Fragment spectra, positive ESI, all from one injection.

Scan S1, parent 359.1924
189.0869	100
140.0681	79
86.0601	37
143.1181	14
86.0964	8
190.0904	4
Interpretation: C15H27N4O6+; most likely C15H26N4O6 as [M+H]+. No structure assigned. Class: Carboxylic acids and derivatives. RT 0.6 min.
Candidates for C15H26N4O6 [M+H]+, with the chance of each: CC(C)CC(NC(=O)CN)C(=O)N1CC(O)CC1C(=O)NCC(=O)O (in silico): 0.10 | CCC(C)C(NC(=O)CN)C(=O)N1CC(O)CC1C(=O)NCC(=O)O (in silico): 0.04 | something else: 0.86
Peak assignments: m/z 189.0869 C7H13N2O4+ | m/z 143.1181 C7H15N2O+ | m/z 86.0964 C5H12N+ | m/z 86.0601 C4H8NO+

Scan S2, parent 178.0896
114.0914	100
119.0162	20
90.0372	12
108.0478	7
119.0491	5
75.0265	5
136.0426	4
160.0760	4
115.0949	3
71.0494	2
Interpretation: Tentative composition C7H16NO2S+. RT 0.6 min.
Peak assignments: m/z 119.0162 C4H7O2S+ loss of C3H9N | m/z 114.0914 C6H12NO+ loss of CH4OS | m/z 108.0478 C3H10NOS+ loss of C4H6O | m/z 90.0372 C3H8NS+ loss of C4H8O2 | m/z 75.0265 C3H7S+

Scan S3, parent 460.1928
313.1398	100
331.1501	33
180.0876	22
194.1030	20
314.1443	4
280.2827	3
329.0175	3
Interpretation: 5-methyltetrahydrofolic acid, CN1c2c(nc(N)[nH]c2=O)NCC1CNc1ccc(C(=O)NC(CCC(=O)O)C(=O)O)cc1; C20H25N7O6, [M+H]+. No standard was run. Class: Pteridines and derivatives. RT 0.6 min.
Candidates for C20H25N7O6 [M+H]+, with the chance of each: 5-methyltetrahydrofolic acid, CN1c2c(nc(N)[nH]c2=O)NCC1CNc1ccc(C(=O)NC(CCC(=O)O)C(=O)O)cc1: 0.93 | something else: 0.07
Peak assignments: m/z 331.1501 C15H19N6O3+ | m/z 180.0876 C7H10N5O+ (*C1CNc2nc(N)[nH]c(=O)c2N1C)

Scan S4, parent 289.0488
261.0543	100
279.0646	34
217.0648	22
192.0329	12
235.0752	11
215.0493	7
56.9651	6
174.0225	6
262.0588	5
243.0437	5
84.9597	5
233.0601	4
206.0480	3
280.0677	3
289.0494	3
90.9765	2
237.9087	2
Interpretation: Not annotated. RT 0.8 min.

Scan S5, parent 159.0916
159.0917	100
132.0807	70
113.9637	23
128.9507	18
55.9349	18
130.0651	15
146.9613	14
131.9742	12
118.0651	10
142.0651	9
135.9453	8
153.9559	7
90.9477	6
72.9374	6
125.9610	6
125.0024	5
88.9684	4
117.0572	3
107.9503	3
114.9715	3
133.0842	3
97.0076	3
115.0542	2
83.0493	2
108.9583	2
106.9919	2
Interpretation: Ion formula C10H11N2+; adduct and structure open. RT 0.9 min.
Peak assignments: m/z 159.0917 C10H11N2+ precursor | m/z 142.0651 C10H8N+ loss of NH3 | m/z 132.0807 C9H10N+ loss of HCN | m/z 130.0651 C9H8N+ loss of CH3N | m/z 118.0651 C8H8N+ loss of C2H3N

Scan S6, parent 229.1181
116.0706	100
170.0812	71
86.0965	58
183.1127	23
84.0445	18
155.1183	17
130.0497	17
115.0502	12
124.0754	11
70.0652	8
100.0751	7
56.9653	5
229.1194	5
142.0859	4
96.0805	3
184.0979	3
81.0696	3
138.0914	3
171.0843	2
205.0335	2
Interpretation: C10H17N2O4+; most likely C10H16N2O4 as [M+H]+. No structure assigned. Class: Carboxylic acids and derivatives. RT 1.1 min.
Peak assignments: m/z 229.1194 C10H17N2O4+ precursor | m/z 183.1127 C9H15N2O2+ loss of CH2O2 | m/z 170.0812 C8H12NO3+ loss of C2H5NO | m/z 155.1183 C8H15N2O+ loss of C2H2O3 | m/z 130.0497 C5H8NO3+ loss of C5H9NO | m/z 124.0754 C7H10NO+ | m/z 116.0706 C5H10NO2+ | m/z 115.0502 C4H7N2O2+ | m/z 100.0751 C5H10NO+ | m/z 86.0965 C5H12N+ | m/z 84.0445 C4H6NO+ | m/z 70.0652 C4H8N+

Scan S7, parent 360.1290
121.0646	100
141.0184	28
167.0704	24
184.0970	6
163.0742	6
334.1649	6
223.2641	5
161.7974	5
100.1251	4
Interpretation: C15H22NO9+; most likely C15H18O9 as [M+NH4]+. No structure assigned. Class: Organooxygen compounds. RT 1.7 min.
Peak assignments: m/z 184.0970 C9H14NO3+ | m/z 167.0704 C9H11O3+ | m/z 141.0184 C6H5O4+ | m/z 121.0646 C8H9O+

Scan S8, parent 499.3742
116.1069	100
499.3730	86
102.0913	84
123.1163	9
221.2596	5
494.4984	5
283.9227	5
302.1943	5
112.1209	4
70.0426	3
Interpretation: C27H51N2O6+; most likely C27H50N2O6 as [M+H]+. No structure assigned. RT 2.2 min.
Peak assignments: m/z 499.3730 C27H51N2O6+ precursor | m/z 123.1163 C9H15+ | m/z 116.1069 C6H14NO+ | m/z 102.0913 C5H12NO+

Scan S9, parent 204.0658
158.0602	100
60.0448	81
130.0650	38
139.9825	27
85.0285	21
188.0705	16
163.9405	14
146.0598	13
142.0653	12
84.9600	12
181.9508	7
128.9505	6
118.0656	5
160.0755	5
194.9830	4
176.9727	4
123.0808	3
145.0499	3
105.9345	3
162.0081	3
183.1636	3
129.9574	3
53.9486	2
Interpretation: Ion formula C11H10NO3+; adduct and structure open. Class: Indoles and derivatives. RT 2.4 min.
Candidates for C11H9NO3 [M+H]+, with the chance of each: Indole-3-pyrubate, O=C(O)C(=O)Cc1c[nH]c2ccccc12: 0.41 | 2-(1H-indol-3-yl)-3-oxopropanoic acid, O=CC(C(=O)O)c1c[nH]c2ccccc12: 0.03 | something else: 0.56
Peak assignments: m/z 160.0755 C10H10NO+ loss of CO2 | m/z 158.0602 C10H8NO+ loss of CH2O2 | m/z 146.0598 C9H8NO+ loss of C2H2O2 | m/z 142.0653 C10H8N+ loss of CH2O3 | m/z 130.0650 C9H8N+ loss of C2H2O3 | m/z 118.0656 C8H8N+ loss of C3H2O3 | m/z 85.0285 C4H5O2+

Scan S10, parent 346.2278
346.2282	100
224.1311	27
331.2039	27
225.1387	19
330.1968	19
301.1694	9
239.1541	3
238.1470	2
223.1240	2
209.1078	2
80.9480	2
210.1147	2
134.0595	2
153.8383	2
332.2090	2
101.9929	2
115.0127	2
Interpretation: Ion formula C23H28N3+; adduct and structure open. Class: Triphenyl compounds. RT 2.5 min.
Peak assignments: m/z 346.2282 C23H28N3+ precursor | m/z 331.2039 C22H25N3+• | m/z 330.1968 C22H24N3+ loss of CH4 | m/z 301.1694 C21H21N2+ loss of C2H7N | m/z 239.1541 C16H19N2+ | m/z 225.1387 C15H17N2+ | m/z 224.1311 C15H16N2+• | m/z 209.1078 C14H13N2+

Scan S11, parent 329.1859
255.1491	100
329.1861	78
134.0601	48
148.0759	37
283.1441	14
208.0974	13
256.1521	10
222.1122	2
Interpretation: C19H25N2O3+; most likely C19H24N2O3 as [M+H]+. No structure assigned. RT 2.5 min.
Peak assignments: m/z 329.1861 C19H25N2O3+ precursor | m/z 283.1441 C17H19N2O2+ loss of C2H6O | m/z 255.1491 C16H19N2O+ loss of C3H6O2 | m/z 208.0974 C11H14NO3+ | m/z 148.0759 C9H10NO+ | m/z 134.0601 C8H8NO+

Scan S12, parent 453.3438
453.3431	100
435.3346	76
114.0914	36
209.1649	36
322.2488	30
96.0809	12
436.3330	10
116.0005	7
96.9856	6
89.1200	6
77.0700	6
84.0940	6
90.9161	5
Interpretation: Ion formula C24H45N4O4+; adduct and structure open. Class: Lactams. RT 2.9 min.
Peak assignments: m/z 453.3431 C24H45N4O4+ precursor | m/z 435.3346 C24H43N4O3+ loss of H2O | m/z 322.2488 C18H32N3O2+ | m/z 209.1649 C12H21N2O+ | m/z 114.0914 C6H12NO+ | m/z 96.0809 C6H10N+ | m/z 77.0700 C2H9N2O+

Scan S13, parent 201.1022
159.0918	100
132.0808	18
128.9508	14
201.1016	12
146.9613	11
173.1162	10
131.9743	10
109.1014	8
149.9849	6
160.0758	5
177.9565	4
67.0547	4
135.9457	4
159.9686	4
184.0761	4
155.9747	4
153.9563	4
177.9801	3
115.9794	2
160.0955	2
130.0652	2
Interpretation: Ion formula C12H13N2O+; adduct and structure open. Possibly formed in the source. RT 3.0 min.
Peak assignments: m/z 201.1016 C12H13N2O+ precursor | m/z 160.0758 C10H10NO+ loss of C2H3N | m/z 159.0918 C10H11N2+ loss of C2H2O | m/z 132.0808 C9H10N+ loss of C3H3NO | m/z 67.0547 C5H7+

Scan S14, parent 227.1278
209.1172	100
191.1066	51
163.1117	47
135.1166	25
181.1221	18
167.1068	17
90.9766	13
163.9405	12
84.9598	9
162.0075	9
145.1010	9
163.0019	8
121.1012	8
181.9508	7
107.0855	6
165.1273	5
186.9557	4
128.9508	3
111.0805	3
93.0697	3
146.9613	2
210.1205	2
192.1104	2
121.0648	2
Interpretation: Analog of Loliolide (CC1(C)CC(O)CC2(C)OC(=O)C=C12); mass difference +30.0106, +CH2O. That gives C12H18O4 ([M+H]+). The scaffold is a hypothesis. RT 3.3 min.
Peak assignments: m/z 209.1172 C12H17O3+ loss of H2O | m/z 191.1066 C12H15O2+ loss of 2 H2O | m/z 181.1221 C11H17O2+ loss of CH2O2 | m/z 167.1068 C10H15O2+ loss of C2H4O2 | m/z 165.1273 C11H17O+ loss of CH2O3 | m/z 163.1117 C11H15O+ loss of CH2O2 + H2O | m/z 135.1166 C10H15+ loss of C2H4O4 | m/z 121.0648 C8H9O+ | m/z 111.0805 C7H11O+ | m/z 107.0855 C8H11+ | m/z 93.0697 C7H9+

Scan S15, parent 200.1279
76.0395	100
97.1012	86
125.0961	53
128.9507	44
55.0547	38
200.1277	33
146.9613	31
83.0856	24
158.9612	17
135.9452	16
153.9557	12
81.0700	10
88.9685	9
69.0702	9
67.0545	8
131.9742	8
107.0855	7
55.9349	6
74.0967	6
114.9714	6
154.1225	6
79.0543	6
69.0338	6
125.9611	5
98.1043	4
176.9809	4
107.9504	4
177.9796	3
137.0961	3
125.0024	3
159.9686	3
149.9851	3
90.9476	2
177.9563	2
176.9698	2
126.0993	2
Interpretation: Ion formula C10H18NO3+; adduct and structure open. Class: Carboxylic acids and derivatives. RT 3.5 min.
Peak assignments: m/z 200.1277 C10H18NO3+ precursor | m/z 154.1225 C9H16NO+ loss of CH2O2 | m/z 125.0961 C8H13O+ loss of C2H5NO2 | m/z 107.0855 C8H11+ loss of C2H7NO3 | m/z 97.1012 C7H13+ | m/z 83.0856 C6H11+ | m/z 81.0700 C6H9+ | m/z 79.0543 C6H7+ | m/z 76.0395 C2H6NO2+ | m/z 74.0967 C4H12N+ | m/z 69.0702 C5H9+ | m/z 69.0338 C4H5O+ | m/z 67.0545 C5H7+ | m/z 55.0547 C4H7+

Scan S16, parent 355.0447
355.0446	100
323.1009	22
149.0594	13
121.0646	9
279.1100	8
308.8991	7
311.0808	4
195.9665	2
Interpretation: No annotation. RT 3.6 min.

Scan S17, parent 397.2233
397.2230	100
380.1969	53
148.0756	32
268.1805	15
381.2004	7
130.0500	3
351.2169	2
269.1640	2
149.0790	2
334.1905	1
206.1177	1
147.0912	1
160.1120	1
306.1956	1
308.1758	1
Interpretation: C22H29N4O3+; most likely C22H28N4O3 as [M+H]+. No structure assigned. RT 3.7 min.
Peak assignments: m/z 397.2230 C22H29N4O3+ precursor | m/z 380.1969 C22H26N3O3+ loss of NH3 | m/z 351.2169 C21H27N4O+ loss of CH2O2 | m/z 268.1805 C17H22N3+ | m/z 148.0756 C9H10NO+ | m/z 130.0500 C5H8NO3+

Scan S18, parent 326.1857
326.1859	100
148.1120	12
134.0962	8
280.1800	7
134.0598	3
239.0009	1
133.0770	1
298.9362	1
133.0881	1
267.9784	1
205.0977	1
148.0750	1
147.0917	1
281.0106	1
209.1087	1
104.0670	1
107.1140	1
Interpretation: C19H24N3O2+; most likely C19H23N3O2 as [M+H]+. No structure assigned. RT 3.8 min.
Peak assignments: m/z 326.1859 C19H24N3O2+ precursor | m/z 280.1800 C18H22N3+ loss of CH2O2 | m/z 205.0977 C11H13N2O2+ | m/z 148.1120 C10H14N+ | m/z 148.0750 C9H10NO+ | m/z 147.0917 C9H11N2+ | m/z 134.0962 C9H12N+ | m/z 134.0598 C8H8NO+
